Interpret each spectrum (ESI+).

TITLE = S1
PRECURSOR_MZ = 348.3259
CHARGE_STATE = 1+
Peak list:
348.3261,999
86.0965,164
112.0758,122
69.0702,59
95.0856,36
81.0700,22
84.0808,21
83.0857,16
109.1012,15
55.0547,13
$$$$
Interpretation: Composition C23H42NO+; not identified further. Class: Piperidines. Retention 7.5 min.
Assigned peaks: 55.0547: C4H7+; 69.0702: C5H9+; 81.0700: C6H9+; 83.0857: C6H11+; 84.0808: C5H10N+; 86.0965: C5H12N+; 95.0856: C7H11+; 109.1012: C8H13+; 112.0758: C6H10NO+; 348.3261: precursor

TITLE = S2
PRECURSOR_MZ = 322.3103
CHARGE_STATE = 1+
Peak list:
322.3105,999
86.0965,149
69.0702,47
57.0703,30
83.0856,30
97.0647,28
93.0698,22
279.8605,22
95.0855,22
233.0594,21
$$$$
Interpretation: C21H40NO+; most likely C21H39NO as [M+H]+. No structure assigned. Retention 7.4 min.
Assigned peaks: 57.0703: C4H9+; 69.0702: C5H9+; 83.0856: C6H11+; 86.0965: C5H12N+; 93.0698: C7H9+; 95.0855: C7H11+; 97.0647: C6H9O+; 322.3105: precursor

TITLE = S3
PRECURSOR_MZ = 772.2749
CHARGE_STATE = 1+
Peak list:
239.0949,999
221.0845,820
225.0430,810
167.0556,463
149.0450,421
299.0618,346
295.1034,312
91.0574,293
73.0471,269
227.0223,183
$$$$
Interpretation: No confident match or formula. Retention 7.6 min.

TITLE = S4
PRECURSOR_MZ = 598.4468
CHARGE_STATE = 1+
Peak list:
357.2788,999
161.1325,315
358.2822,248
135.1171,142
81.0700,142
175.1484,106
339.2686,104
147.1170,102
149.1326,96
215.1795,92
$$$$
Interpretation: C37H60NO5+; most likely C37H56O5 as [M+NH4]+. No structure assigned. Retention 7.3 min.
Assigned peaks: 81.0700: C6H9+; 135.1171: C10H15+; 147.1170: C11H15+; 149.1326: C11H17+; 161.1325: C12H17+; 175.1484: C13H19+; 215.1795: C16H23+; 339.2686: C24H35O+; 357.2788: C24H37O2+

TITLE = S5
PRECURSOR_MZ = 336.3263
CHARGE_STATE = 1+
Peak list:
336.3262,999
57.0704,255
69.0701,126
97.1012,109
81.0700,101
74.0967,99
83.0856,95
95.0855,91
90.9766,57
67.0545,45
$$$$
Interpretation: C22H42NO+; most likely C22H41NO as [M+H]+. No structure assigned. Retention 7.2 min.
Assigned peaks: 57.0704: C4H9+; 67.0545: C5H7+; 69.0701: C5H9+; 74.0967: C4H12N+; 81.0700: C6H9+; 83.0856: C6H11+; 95.0855: C7H11+; 97.1012: C7H13+; 336.3262: precursor

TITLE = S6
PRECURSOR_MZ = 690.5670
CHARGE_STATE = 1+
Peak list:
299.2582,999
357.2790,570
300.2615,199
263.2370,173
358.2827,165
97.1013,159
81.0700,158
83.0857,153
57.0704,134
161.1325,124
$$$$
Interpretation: C42H76NO6+; most likely C42H72O6 as [M+NH4]+. No structure assigned. Retention 8.0 min.
Assigned peaks: 57.0704: C4H9+; 81.0700: C6H9+; 83.0857: C6H11+; 97.1013: C7H13+; 161.1325: C12H17+; 263.2370: C18H31O+; 299.2582: C18H35O3+; 357.2790: C24H37O2+

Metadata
Species: Homo sapiens
MS platform: Q Exactive
Study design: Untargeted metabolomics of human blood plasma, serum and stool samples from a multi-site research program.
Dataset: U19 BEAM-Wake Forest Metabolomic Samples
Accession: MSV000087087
